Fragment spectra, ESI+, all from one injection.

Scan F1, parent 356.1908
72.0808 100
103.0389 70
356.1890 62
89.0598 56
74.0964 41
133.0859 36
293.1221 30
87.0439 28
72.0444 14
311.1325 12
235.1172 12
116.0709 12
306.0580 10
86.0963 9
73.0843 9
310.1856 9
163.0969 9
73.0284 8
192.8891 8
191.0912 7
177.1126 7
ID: Formula only (level 4): ion C14H30NO9+; adduct uncertain. tR 92 s.
Fragment ions: 356.1890 C14H30NO9+ precursor; 311.1325 C12H23O9+ (C2H7N lost); 310.1856 C13H28NO7+ (CH2O2 lost); 293.1221 C12H21O8+ (C2H9NO lost); 235.1172 C10H19O6+; 191.0912 C8H15O5+; 177.1126 C8H17O4+; 163.0969 C7H15O4+; 133.0859 C6H13O3+; 103.0389 C4H7O3+; 89.0598 C4H9O2+; 87.0439 C4H7O2+; 73.0284 C3H5O2+

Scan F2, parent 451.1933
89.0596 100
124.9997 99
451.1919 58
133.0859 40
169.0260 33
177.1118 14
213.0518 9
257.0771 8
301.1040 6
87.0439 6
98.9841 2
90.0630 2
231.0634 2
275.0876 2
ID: Ion C16H36O12P+, likely [M+H]+ of C16H35O12P; structure open. Likely class: Organic phosphoric acids and derivatives. tR 118 s.
Structure candidates for C16H35O12P [M+H]+, most likely first: O=P(O)(O)OCCOCCOCCOCCOCCOCCOCCOCCO (in silico), p=10%; O=P(O)(OCCOCCOCCOCCO)OCCOCCOCCOCCO (in silico), p=6%; other, p=84%
Fragment ions: 451.1919 C16H36O12P+ precursor; 301.1040 C10H22O8P+; 213.0518 C6H14O6P+; 177.1118 C8H17O4+; 169.0260 C4H10O5P+; 133.0859 C6H13O3+; 124.9997 C2H6O4P+; 89.0596 C4H9O2+; 87.0439 C4H7O2+

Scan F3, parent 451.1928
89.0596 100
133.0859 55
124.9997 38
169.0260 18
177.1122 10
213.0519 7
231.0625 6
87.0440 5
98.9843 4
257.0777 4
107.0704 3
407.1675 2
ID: Ion C16H36O12P+, likely [M+H]+ of C16H35O12P; structure open. Likely class: Organic phosphoric acids and derivatives. tR 82 s.
Structure candidates for C16H35O12P [M+H]+, most likely first: O=P(O)(O)OCCOCCOCCOCCOCCOCCOCCOCCO (in silico), p=10%; O=P(O)(OCCOCCOCCOCCO)OCCOCCOCCOCCO (in silico), p=6%; other, p=84%
Fragment ions: 231.0625 C6H16O7P+; 213.0519 C6H14O6P+; 177.1122 C8H17O4+; 169.0260 C4H10O5P+; 133.0859 C6H13O3+; 124.9997 C2H6O4P+; 89.0596 C4H9O2+; 87.0440 C4H7O2+

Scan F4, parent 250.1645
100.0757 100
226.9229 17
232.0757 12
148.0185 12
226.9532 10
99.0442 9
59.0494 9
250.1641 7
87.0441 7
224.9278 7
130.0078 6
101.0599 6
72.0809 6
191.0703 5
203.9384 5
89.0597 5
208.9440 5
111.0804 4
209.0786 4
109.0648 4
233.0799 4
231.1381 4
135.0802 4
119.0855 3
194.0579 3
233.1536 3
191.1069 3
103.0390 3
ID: Composition C11H24NO5+; not identified further. Another ion of the same compound would help confirm this. tR 72 s.
Fragment ions: 250.1641 C11H24NO5+ precursor; 111.0804 C7H11O+; 109.0648 C7H9O+; 101.0599 C5H9O2+; 100.0757 C5H10NO+; 99.0442 C5H7O2+; 89.0597 C4H9O2+; 87.0441 C4H7O2+; 72.0809 C4H10N+; 59.0494 C3H7O+

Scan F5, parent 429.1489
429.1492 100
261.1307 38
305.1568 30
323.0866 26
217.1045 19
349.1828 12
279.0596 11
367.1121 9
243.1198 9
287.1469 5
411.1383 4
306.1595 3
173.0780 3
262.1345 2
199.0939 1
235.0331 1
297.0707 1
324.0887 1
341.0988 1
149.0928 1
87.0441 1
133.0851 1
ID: Ion C14H31NaO11P+, likely [M+Na]+ of C14H31O11P; structure open. Likely class: Organic phosphoric acids and derivatives. Another ion of the same compound would help confirm this. tR 45 s.
Fragment ions: 429.1492 C14H31NaO11P+ precursor; 411.1383 C14H29NaO10P+ (H2O lost); 367.1121 C12H25NaO9P+ (C2H6O2 lost); 349.1828 C14H30NaO8+ (HPO3 lost); 323.0866 C10H21NaO8P+; 305.1568 C12H26NaO7+; 287.1469 C12H24NaO6+; 279.0596 C8H17NaO7P+; 261.1307 C10H22NaO6+; 243.1198 C10H20NaO5+; 217.1045 C8H18NaO5+; 173.0780 C6H14NaO4+

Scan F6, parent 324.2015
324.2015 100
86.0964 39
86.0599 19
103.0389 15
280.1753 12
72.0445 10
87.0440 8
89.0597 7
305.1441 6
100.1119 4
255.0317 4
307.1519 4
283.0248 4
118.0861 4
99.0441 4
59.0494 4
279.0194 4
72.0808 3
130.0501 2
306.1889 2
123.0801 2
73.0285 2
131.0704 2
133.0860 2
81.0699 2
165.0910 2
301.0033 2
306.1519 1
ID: Best ion formula, uncertain: C14H30NO7+. Another ion of the same compound would help confirm this. tR 86 s.
Fragment ions: 324.2015 C14H30NO7+ precursor; 280.1753 C12H26NO6+ (C2H4O lost); 165.0910 C10H13O2+; 133.0860 C6H13O3+; 131.0704 C6H11O3+; 130.0501 C5H8NO3+; 123.0801 C8H11O+; 118.0861 C5H12NO2+; 103.0389 C4H7O3+; 100.1119 C6H14N+; 99.0441 C5H7O2+; 89.0597 C4H9O2+; 87.0440 C4H7O2+; 86.0964 C5H12N+; 86.0599 C4H8NO+; 81.0699 C6H9+; 73.0285 C3H5O2+; 72.0808 C4H10N+; 72.0445 C3H6NO+; 59.0494 C3H7O+

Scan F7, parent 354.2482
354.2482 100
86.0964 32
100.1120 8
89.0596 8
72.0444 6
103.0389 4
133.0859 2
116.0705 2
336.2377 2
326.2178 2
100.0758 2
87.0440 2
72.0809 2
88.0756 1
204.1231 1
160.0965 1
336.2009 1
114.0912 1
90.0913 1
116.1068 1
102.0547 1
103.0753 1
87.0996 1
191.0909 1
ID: Best ion formula, uncertain: C16H36NO7+. tR 134 s.
Fragment ions: 354.2482 C16H36NO7+ precursor; 336.2377 C16H34NO6+ (H2O lost); 326.2178 C14H32NO7+ (C2H4 lost); 133.0859 C6H13O3+; 116.0705 C5H10NO2+; 103.0389 C4H7O3+; 100.1120 C6H14N+; 100.0758 C5H10NO+; 89.0596 C4H9O2+; 88.0756 C4H10NO+; 87.0440 C4H7O2+; 86.0964 C5H12N+; 72.0809 C4H10N+; 72.0444 C3H6NO+

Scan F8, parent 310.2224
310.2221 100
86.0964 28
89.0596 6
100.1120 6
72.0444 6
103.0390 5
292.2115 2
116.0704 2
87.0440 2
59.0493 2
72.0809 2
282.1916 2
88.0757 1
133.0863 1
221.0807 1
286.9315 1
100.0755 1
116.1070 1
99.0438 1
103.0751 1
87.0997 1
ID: Best ion formula, uncertain: C14H32NO6+. tR 80 s.
Fragment ions: 310.2221 C14H32NO6+ precursor; 292.2115 C14H30NO5+ (H2O lost); 282.1916 C12H28NO6+ (C2H4 lost); 133.0863 C6H13O3+; 116.0704 C5H10NO2+; 103.0390 C4H7O3+; 100.1120 C6H14N+; 89.0596 C4H9O2+; 88.0757 C4H10NO+; 87.0440 C4H7O2+; 86.0964 C5H12N+; 72.0809 C4H10N+; 72.0444 C3H6NO+; 59.0493 C3H7O+

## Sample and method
Source given for the study: built environment
Instrument: Q Exactive
Extract: 50% ethanol
Material: whiteboard surface swab
Surface location: 2nd floor west lounge
Method: C18 positive ESI Q Exactive Plus
Setting: research building
Title: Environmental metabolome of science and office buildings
Tags: built environment
Accession: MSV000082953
